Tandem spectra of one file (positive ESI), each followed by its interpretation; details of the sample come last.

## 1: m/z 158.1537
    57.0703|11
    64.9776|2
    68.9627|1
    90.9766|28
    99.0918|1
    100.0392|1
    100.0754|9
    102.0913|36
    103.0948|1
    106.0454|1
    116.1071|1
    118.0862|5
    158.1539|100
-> Ion C9H20NO+, likely [M+H]+ of C9H19NO; structure open. It comes off at 12.0 min.
Candidates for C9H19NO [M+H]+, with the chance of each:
  3-methyl-N-(2-methylpropyl)butanamide, CC(C)CNC(=O)CC(C)C, p=4%
  N,N-dibutylformamide, CCCCN(C=O)CCCC, p=4%
  N-(2-methylpropyl)pentanamide, CCCCC(=O)NCC(C)C, p=4%
  not listed, p=88%
Peak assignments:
  57.0703 C4H9+
  100.0754 C5H10NO+ loss of C4H10
  102.0913 C5H12NO+ loss of C4H8
  158.1539 precursor

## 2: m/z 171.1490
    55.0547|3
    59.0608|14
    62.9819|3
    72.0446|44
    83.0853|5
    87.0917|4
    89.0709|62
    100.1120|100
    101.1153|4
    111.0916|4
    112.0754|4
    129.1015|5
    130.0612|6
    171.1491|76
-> Ion C9H19N2O+, likely [M+H]+ of C9H18N2O; structure open. It comes off at 10.3 min.
Peak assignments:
  59.0608 C2H7N2+
  72.0446 C3H6NO+ loss of C6H13N
  83.0853 C6H11+ loss of C3H8N2O
  87.0917 C4H11N2+ loss of C5H8O
  89.0709 C3H9N2O+ loss of C6H10
  100.1120 C6H14N+ loss of C3H5NO
  129.1015 C6H13N2O+ loss of C3H6
  171.1491 precursor

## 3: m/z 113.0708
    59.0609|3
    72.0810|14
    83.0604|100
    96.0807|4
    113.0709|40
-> Composition C5H9N2O+; not identified further. It comes off at 12.3 min.
Candidates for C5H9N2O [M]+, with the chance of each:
  (3-methylimidazol-3-ium-1-yl)methanol, C[n+]1ccn(CO)c1, p=19%
  not listed, p=81%
Peak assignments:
  83.0604 C4H7N2+ loss of CH2O
  113.0709 precursor

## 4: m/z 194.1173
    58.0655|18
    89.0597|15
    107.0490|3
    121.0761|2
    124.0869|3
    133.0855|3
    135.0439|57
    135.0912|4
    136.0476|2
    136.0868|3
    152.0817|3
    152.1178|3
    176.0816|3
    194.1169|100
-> Composition C11H16NO2+; not identified further. It comes off at 12.8 min.
Candidates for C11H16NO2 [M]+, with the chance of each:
  (4-carboxyphenyl)methyl-trimethylazanium, C[N+](C)(C)Cc1ccc(C(=O)O)cc1, p=24%
  not listed, p=76%
Peak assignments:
  58.0655 C3H8N+
  107.0490 C7H7O+ loss of C4H9NO
  135.0439 C8H7O2+ loss of C3H9N
  194.1169 precursor

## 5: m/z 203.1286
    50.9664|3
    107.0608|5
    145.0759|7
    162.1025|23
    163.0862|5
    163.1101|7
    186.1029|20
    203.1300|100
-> Composition C11H15N4+; not identified further. It comes off at 12.7 min.
Peak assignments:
  107.0608 C6H7N2+ loss of C5H8N2
  145.0759 C9H9N2+ loss of C2H6N2
  162.1025 C9H12N3+ loss of C2H3N
  163.1101 C9H13N3+•
  186.1029 C11H12N3+ loss of NH3
  203.1300 precursor

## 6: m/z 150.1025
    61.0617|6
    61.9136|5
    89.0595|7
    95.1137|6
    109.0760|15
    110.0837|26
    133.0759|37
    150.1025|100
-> Composition C8H12N3+; not identified further. It comes off at 11.2 min.
Peak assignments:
  109.0760 C6H9N2+ loss of C2H3N
  133.0759 C8H9N2+ loss of NH3
  150.1025 precursor

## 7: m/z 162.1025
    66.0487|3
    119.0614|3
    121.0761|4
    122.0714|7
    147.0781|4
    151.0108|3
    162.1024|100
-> Composition C9H12N3+; not identified further. It comes off at 10.6 min.
Peak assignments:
  121.0761 C7H9N2+ loss of C2H3N
  122.0714 C6H8N3+ loss of C3H4
  147.0781 C8H9N3+•
  162.1024 precursor

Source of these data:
Mass spectrometer: Q Exactive
Study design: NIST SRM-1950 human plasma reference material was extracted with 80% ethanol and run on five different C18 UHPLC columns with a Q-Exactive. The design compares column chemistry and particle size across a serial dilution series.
Run type: pooled QC
Method: Luna 1.6 um C18 PS
Title: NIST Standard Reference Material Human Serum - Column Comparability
